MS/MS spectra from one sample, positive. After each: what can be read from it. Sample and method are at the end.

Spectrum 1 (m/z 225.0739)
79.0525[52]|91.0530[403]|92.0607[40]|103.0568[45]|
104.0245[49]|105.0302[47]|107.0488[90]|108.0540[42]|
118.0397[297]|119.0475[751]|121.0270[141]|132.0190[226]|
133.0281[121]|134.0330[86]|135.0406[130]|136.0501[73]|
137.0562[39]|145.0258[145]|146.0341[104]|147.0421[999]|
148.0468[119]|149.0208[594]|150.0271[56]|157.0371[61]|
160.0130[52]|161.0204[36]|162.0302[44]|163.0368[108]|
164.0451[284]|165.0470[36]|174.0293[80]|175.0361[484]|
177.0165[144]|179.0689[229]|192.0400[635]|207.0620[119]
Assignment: [M+H]+ of C11H12O5. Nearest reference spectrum Sinapic acid, COc1cc(C=CC(=O)O)cc(OC)c1O; the fit is partial, so an isomer is as likely. (Phenylpropanoids and polyketides / Cinnamic acids and derivatives). It comes off at 176 s.
Peak formulas, by exact mass: m/z 79.0525 C6H7+ | m/z 91.0530 C7H7+ | m/z 107.0488 C7H7O+ | m/z 119.0475 C8H7O+ | m/z 121.0270 C7H5O2+ | m/z 145.0258 C9H5O2+ (C2H8O3 lost) | m/z 147.0421 C9H7O2+ (C2H6O3 lost) | m/z 149.0208 C8H5O3+ (C3H8O2 lost) | m/z 161.0204 C9H5O3+ (C2H8O2 lost) | m/z 163.0368 C9H7O3+ (C2H6O2 lost) | m/z 175.0361 C10H7O3+ (CH6O2 lost) | m/z 177.0165 C9H5O4+ (C2H8O lost) | m/z 179.0689 C10H11O3+ (CH2O2 lost) | m/z 207.0620 C11H11O4+ (H2O lost)

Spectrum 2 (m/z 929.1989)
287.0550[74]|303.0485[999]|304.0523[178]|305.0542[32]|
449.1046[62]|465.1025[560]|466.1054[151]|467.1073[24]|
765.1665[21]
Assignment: Ion formula C42H41O24+; adduct and structure open. Likely class: Flavonoids. It comes off at 166 s.
Peak formulas, by exact mass: m/z 303.0485 C15H11O7+

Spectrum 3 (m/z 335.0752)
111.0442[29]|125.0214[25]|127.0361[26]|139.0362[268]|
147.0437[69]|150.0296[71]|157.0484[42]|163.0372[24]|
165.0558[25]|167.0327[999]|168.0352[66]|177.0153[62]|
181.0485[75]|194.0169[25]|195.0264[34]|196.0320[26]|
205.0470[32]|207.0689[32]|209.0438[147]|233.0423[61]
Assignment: Level 3: related to the [M+H]+ ion of 3`,4,4`,5,7-Pentahydroxyflavan, Oc1cc(O)c2c(c1)OC(c1ccc(O)c(O)c1)CC2O, with +CO2 (+43.9898 Da). 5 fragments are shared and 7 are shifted. That gives C16H14O8 ([M+H]+). Treat the relationship as a lead only. It comes off at 194 s.
Peak formulas, by exact mass: m/z 111.0442 C6H7O2+ | m/z 127.0361 C6H7O3+ | m/z 139.0362 C7H7O3+ | m/z 147.0437 C9H7O2+ | m/z 163.0372 C9H7O3+ | m/z 167.0327 C8H7O4+ | m/z 181.0485 C9H9O4+ | m/z 195.0264 C9H7O5+ | m/z 205.0470 C11H9O4+ | m/z 209.0438 C10H9O5+ | m/z 233.0423 C12H9O5+

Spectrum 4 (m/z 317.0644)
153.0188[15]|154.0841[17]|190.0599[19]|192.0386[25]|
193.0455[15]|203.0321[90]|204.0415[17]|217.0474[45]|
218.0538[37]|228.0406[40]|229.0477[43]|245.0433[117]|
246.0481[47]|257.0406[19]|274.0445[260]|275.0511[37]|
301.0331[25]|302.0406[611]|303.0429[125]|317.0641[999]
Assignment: Ion formula C16H13O7+; adduct and structure open. Likely class: Flavonoids. It comes off at 187 s.
Peak formulas, by exact mass: m/z 203.0321 C11H7O4+ | m/z 217.0474 C12H9O4+ | m/z 229.0477 C13H9O4+ (C3H4O3 lost) | m/z 245.0433 C13H9O5+ (C3H4O2 lost) | m/z 275.0511 C14H11O6+ (C2H2O lost) | m/z 301.0331 C15H9O7+ (CH4 lost) | m/z 317.0641 C16H13O7+ (precursor)

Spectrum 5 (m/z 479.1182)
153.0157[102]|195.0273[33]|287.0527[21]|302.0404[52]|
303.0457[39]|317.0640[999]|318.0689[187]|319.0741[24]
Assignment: Ion formula C22H23O12+; adduct and structure open. Likely class: Flavonoids. It comes off at 169 s.
Peak formulas, by exact mass: m/z 153.0157 C7H5O4+ | m/z 317.0640 C16H13O7+

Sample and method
Source given for the study: food metagenome
Mass spectrometer: maXis
Study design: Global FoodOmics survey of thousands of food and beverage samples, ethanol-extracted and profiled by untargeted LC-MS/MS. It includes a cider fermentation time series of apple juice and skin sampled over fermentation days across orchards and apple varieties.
Extract: ethanol-water
Method: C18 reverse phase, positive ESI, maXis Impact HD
Material: food
Data set: GFOP - Food - Plate1-26;28
MassIVE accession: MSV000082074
